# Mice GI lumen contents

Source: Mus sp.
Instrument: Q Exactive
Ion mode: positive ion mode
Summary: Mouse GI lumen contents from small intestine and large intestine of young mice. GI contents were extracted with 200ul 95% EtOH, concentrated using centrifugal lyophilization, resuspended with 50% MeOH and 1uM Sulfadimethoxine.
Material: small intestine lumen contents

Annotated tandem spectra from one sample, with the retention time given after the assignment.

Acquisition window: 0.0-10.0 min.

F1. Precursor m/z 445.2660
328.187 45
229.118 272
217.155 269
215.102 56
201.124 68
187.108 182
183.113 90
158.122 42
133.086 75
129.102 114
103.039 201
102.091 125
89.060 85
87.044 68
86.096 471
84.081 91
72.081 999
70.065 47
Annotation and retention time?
Likely formula C20H36N4O7 ([M+H]+, ion C20H37N4O7+). Likely class: Polypeptides. Confidence 0.97. Retention time: 150 s.
Peaks: 328.187: C15H26N3O5+ (C5H11NO2 lost); 229.118: C10H17N2O4+; 217.155: C10H21N2O3+; 215.102: C9H15N2O4+; 201.124: C9H17N2O3+; 187.108: C8H15N2O3+; 183.113: C9H15N2O2+; 133.086: C6H13O3+; 129.102: C6H13N2O+; 103.039: C4H7O3+; 102.091: C5H12NO+; 89.060: C4H9O2+; 87.044: C4H7O2+; 86.096: C5H12N+; 84.081: C5H10N+; 72.081: C4H10N+; 70.065: C4H8N+
Candidates for C20H36N4O7 [M+H]+, with the chance of each: CC(C)CC(N)C(=O)NC(CC(=O)O)C(=O)NC(C(=O)NC(C(=O)O)C(C)C)C(C)C (in silico), p=0.07; CCC(C)C(N)C(=O)NC(CC(=O)O)C(=O)NC(C(=O)NC(C(=O)O)C(C)C)C(C)C (in silico), p=0.04; not listed, p=0.89

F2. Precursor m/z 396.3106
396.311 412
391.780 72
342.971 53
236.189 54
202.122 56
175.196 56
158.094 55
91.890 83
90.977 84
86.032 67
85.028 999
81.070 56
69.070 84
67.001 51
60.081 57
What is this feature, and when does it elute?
Composition C23H42NO4+; not identified further. Confidence 1.00. Retention time: 291 s.
Peaks: 396.311: precursor; 202.122: C13H16NO+ (C10H26O3 lost); 85.028: C4H5O2+; 81.070: C6H9+; 69.070: C5H9+; 60.081: C3H10N+

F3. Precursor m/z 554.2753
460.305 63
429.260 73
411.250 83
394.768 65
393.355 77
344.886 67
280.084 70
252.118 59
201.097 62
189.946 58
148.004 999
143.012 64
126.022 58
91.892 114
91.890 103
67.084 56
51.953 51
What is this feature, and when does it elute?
Composition C26H45NNaO8S+; not identified further. Likely class: Steroids and steroid derivatives. Confidence 0.95. Retention time: 193 s.
Peaks: 460.305: C25H43NNaO5+ (CH2O3S lost); 429.260: C24H38NaO5+ (C2H7NO3S lost); 280.084: C10H18NO6S+; 126.022: C2H8NO3S+

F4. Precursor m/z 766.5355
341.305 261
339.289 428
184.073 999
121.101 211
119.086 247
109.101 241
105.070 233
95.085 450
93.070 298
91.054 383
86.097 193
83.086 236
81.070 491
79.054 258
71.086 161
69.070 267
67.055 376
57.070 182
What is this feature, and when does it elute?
Likely formula C43H76NO8P ([M+H]+, ion C43H77NO8P+). Confidence 0.91. Retention time: 498 s.
Peaks: 341.305: C21H41O3+; 339.289: C21H39O3+; 184.073: C5H15NO4P+; 121.101: C9H13+; 119.086: C9H11+; 109.101: C8H13+; 105.070: C8H9+; 95.085: C7H11+; 93.070: C7H9+; 91.054: C7H7+; 86.097: C5H12N+; 83.086: C6H11+; 81.070: C6H9+; 79.054: C6H7+; 71.086: C5H11+; 69.070: C5H9+; 67.055: C5H7+; 57.070: C4H9+

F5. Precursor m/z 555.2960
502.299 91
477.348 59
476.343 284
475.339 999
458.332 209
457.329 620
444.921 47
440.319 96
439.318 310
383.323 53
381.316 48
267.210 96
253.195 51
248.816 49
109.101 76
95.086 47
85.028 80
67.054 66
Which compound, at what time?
Likely formula C27H48O8S ([M+Na]+, ion C27H48NaO8S+). Confidence 0.92. Retention time: 247 s.
Peaks: 475.339: C27H48NaO5+ (SO3 lost); 457.329: C27H46NaO4+ (H2O4S lost); 267.210: C20H27+; 253.195: C19H25+; 109.101: C8H13+; 95.086: C7H11+; 85.028: C4H5O2+; 67.054: C5H7+

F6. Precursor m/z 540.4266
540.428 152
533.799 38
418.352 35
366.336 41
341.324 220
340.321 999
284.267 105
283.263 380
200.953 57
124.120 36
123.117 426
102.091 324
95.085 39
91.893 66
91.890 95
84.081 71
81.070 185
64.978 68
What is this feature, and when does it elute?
Likely formula C31H57NO6 ([M+H]+, ion C31H58NO6+). Confidence 0.93. Retention time: 345 s.
Peaks: 540.428: precursor; 366.336: C23H44NO2+ (C8H14O4 lost); 340.321: C21H42NO2+; 283.263: C18H35O2+; 123.117: C9H15+; 102.091: C5H12NO+; 84.081: C5H10N+; 81.070: C6H9+
Candidates for C31H57NO6 [M+H]+, with the chance of each: CCCCCCCCCCCCCCCC(=O)OCCN1C(C)(C)CC(OC(=O)CCC(=O)O)CC1(C)C (in silico), p=0.23; not listed, p=0.77

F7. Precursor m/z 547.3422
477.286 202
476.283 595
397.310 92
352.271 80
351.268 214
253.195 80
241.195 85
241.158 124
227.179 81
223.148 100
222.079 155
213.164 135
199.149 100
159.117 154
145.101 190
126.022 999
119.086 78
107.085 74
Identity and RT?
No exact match. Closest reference: Taurocholic acid, CC(CCC(=O)NCCS(=O)(=O)O)C1CCC2C3C(O)CC4CC(O)CCC4(C)C3CC(O)C12C ([M+NH4]+ 533.3255), shifted by +14.0157 (+CH2). That gives C27H47NO7S ([M+NH4]+). Treat the relationship as a lead only. Retention time: 232 s.
Peaks: 476.283: C27H42NO4S+ (H9NO3 lost); 241.195: C18H25+; 241.158: C17H21O+; 227.179: C17H23+; 222.079: C8H16NO4S+; 213.164: C16H21+; 199.149: C15H19+; 159.117: C12H15+; 145.101: C11H13+; 126.022: C2H8NO3S+; 119.086: C9H11+; 107.085: C8H11+

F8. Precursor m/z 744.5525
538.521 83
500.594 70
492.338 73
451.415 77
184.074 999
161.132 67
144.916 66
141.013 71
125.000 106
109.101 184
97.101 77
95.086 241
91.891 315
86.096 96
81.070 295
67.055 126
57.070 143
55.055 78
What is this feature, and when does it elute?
Ion formula probably C41H79NO8P+. Likely class: Glycerophospholipids. Confidence 0.76. Retention time: 413 s.
Peaks: 538.521: C34H68NO3+; 451.415: C29H55O3+; 184.074: C5H15NO4P+; 161.132: C12H17+; 125.000: C2H6O4P+; 109.101: C8H13+; 97.101: C7H13+; 95.086: C7H11+; 86.096: C5H12N+; 81.070: C6H9+; 67.055: C5H7+; 57.070: C4H9+; 55.055: C4H7+

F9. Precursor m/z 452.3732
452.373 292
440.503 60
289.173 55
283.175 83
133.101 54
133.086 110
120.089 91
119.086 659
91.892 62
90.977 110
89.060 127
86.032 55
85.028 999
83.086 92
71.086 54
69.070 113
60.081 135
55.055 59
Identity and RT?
Composition C27H50NO4+; not identified further. Confidence 0.98. Retention time: 337 s.
Peaks: 452.373: precursor; 133.101: C10H13+; 119.086: C9H11+; 85.028: C4H5O2+; 83.086: C6H11+; 71.086: C5H11+; 69.070: C5H9+; 60.081: C3H10N+; 55.055: C4H7+

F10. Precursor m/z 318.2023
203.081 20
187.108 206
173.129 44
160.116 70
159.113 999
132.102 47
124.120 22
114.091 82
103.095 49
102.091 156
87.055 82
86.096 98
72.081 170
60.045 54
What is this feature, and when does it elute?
Likely formula C14H27N3O5 ([M+H]+, ion C14H28N3O5+). Confidence 0.98. Retention time: 126 s.
Peaks: 187.108: C8H15N2O3+ (C6H13NO2 lost); 173.129: C8H17N2O2+ (C6H11NO3 lost); 159.113: C7H15N2O2+ (C7H13NO3 lost); 132.102: C6H14NO2+ (C8H14N2O3 lost); 114.091: C6H12NO+; 102.091: C5H12NO+; 87.055: C3H7N2O+; 86.096: C5H12N+; 72.081: C4H10N+; 60.045: C2H6NO+
Candidates for C14H27N3O5 [M+H]+, with the chance of each: Ser-Val-Leu, CC(C)CC(NC(=O)C(NC(=O)C(N)CO)C(C)C)C(=O)O, p=0.15; Ser-Val-Ile, CCC(C)C(NC(=O)C(NC(=O)C(N)CO)C(C)C)C(=O)O, p=0.12; not listed, p=0.73

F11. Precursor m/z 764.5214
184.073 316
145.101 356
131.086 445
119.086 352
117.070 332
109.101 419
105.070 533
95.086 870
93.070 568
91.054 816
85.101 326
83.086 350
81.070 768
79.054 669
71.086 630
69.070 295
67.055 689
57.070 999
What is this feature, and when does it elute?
Composition C43H75NO8P+; not identified further. Likely class: Glycerophospholipids. Confidence 1.00. Retention time: 410 s.
Peaks: 184.073: C5H15NO4P+; 145.101: C11H13+; 131.086: C10H11+; 119.086: C9H11+; 117.070: C9H9+; 109.101: C8H13+; 105.070: C8H9+; 95.086: C7H11+; 93.070: C7H9+; 91.054: C7H7+; 85.101: C6H13+; 83.086: C6H11+; 81.070: C6H9+; 79.054: C6H7+; 71.086: C5H11+; 69.070: C5H9+; 67.055: C5H7+; 57.070: C4H9+

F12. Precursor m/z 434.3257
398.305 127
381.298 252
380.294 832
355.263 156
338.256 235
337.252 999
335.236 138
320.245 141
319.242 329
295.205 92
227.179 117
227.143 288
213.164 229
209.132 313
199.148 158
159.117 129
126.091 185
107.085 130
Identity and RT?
Composition C26H44NO4+; not identified further. Likely class: Steroids and steroid derivatives. Confidence 0.93. Retention time: 217 s.
Peaks: 398.305: C26H40NO2+ (2 H2O lost); 380.294: C26H38NO+ (3 H2O lost); 355.263: C24H35O2+ (C2H9NO2 lost); 337.252: C24H33O+ (C2H11NO3 lost); 335.236: C24H31O+ (C2H13NO3 lost); 319.242: C24H31+ (C2H13NO4 lost); 227.179: C17H23+; 227.143: C16H19O+; 213.164: C16H21+; 209.132: C16H17+; 199.148: C15H19+; 159.117: C12H15+; 126.091: C7H12NO+; 107.085: C8H11+

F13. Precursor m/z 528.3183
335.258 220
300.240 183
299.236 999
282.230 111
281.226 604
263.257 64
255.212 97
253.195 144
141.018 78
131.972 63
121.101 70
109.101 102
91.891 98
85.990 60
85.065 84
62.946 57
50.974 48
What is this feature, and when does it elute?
Likely formula C27H42O9 ([M+NH4]+, ion C27H46NO9+). Likely class: Steroids and steroid derivatives. Confidence 0.90. Retention time: 228 s.
Peaks: 335.258: C21H35O3+ (C6H11NO6 lost); 299.236: C21H31O+; 281.226: C21H29+; 255.212: C19H27+; 253.195: C19H25+; 141.018: C6H5O4+; 121.101: C9H13+; 109.101: C8H13+; 85.065: C5H9O+

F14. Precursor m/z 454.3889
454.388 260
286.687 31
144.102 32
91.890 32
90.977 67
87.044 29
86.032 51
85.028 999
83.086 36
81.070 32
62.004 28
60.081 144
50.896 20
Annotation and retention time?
Composition C27H52NO4+; not identified further. Confidence 1.00. Retention time: 354 s.
Peaks: 454.388: precursor; 85.028: C4H5O2+; 60.081: C3H10N+

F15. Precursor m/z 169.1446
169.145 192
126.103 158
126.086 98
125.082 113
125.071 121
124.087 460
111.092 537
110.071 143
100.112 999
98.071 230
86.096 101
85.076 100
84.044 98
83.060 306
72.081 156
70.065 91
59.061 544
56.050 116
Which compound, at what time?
Likely formula C8H16N4 ([M+H]+, ion C8H17N4+). Confidence 0.79. Retention time: 446 s.
Peaks: 169.145: precursor; 126.103: C6H12N3+ (C2H5N lost); 125.082: C5H9N4+ (C3H8 lost); 124.087: C6H10N3+ (C2H7N lost); 111.092: C6H11N2+ (C2H6N2 lost); 110.071: C5H8N3+ (C3H9N lost); 100.112: C6H14N+ (C2H3N3 lost); 98.071: C4H8N3+ (C4H9N lost); 86.096: C5H12N+ (C3H5N3 lost); 85.076: C4H9N2+ (C4H8N2 lost); 83.060: C4H7N2+ (C4H10N2 lost); 72.081: C4H10N+ (C4H7N3 lost); 70.065: C4H8N+ (C4H9N3 lost); 59.061: C2H7N2+ (C6H10N2 lost); 56.050: C3H6N+ (C5H11N3 lost)

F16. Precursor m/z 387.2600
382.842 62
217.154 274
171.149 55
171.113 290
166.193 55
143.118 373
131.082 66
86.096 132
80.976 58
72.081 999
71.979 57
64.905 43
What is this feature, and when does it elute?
Likely formula C18H34N4O5 ([M+H]+, ion C18H35N4O5+). Confidence 0.97. Retention time: 134 s.
Peaks: 217.154: C10H21N2O3+ (C8H14N2O2 lost); 171.149: C9H19N2O+; 171.113: C8H15N2O2+; 143.118: C7H15N2O+; 131.082: C5H11N2O2+; 86.096: C5H12N+; 72.081: C4H10N+

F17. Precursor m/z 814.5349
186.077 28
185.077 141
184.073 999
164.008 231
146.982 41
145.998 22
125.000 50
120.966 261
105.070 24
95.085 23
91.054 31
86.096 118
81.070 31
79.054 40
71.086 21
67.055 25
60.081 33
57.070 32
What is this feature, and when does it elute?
Composition C45H78NNaO8P+; not identified further. Another ion of the same compound would help confirm this. Confidence 0.97. Retention time: 408 s.
Peaks: 164.008: C2H8NNaO4P+; 146.982: C2H5NaO4P+; 86.096: C5H12N+; 79.054: C6H7+

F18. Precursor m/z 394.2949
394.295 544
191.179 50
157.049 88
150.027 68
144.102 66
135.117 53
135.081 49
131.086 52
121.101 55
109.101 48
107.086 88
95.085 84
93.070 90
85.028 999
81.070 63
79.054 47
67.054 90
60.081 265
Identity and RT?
Composition C23H40NO4+; not identified further. Confidence 1.00. Retention time: 282 s.
Peaks: 394.295: precursor; 191.179: C14H23+; 157.049: C7H9O4+; 144.102: C7H14NO2+; 135.117: C10H15+; 135.081: C9H11O+; 131.086: C10H11+; 121.101: C9H13+; 109.101: C8H13+; 107.086: C8H11+; 95.085: C7H11+; 93.070: C7H9+; 85.028: C4H5O2+; 81.070: C6H9+; 79.054: C6H7+; 67.054: C5H7+; 60.081: C3H10N+

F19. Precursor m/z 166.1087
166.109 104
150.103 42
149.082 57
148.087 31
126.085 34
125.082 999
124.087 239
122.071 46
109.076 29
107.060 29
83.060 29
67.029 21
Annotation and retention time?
Composition C7H12N5+; not identified further. Confidence 1.00. Retention time: 487 s.
Peaks: 166.109: precursor; 149.082: C7H9N4+ (NH3 lost); 125.082: C5H9N4+ (C2H3N lost); 124.087: C6H10N3+ (CH2N2 lost); 122.071: C6H8N3+ (CH4N2 lost)
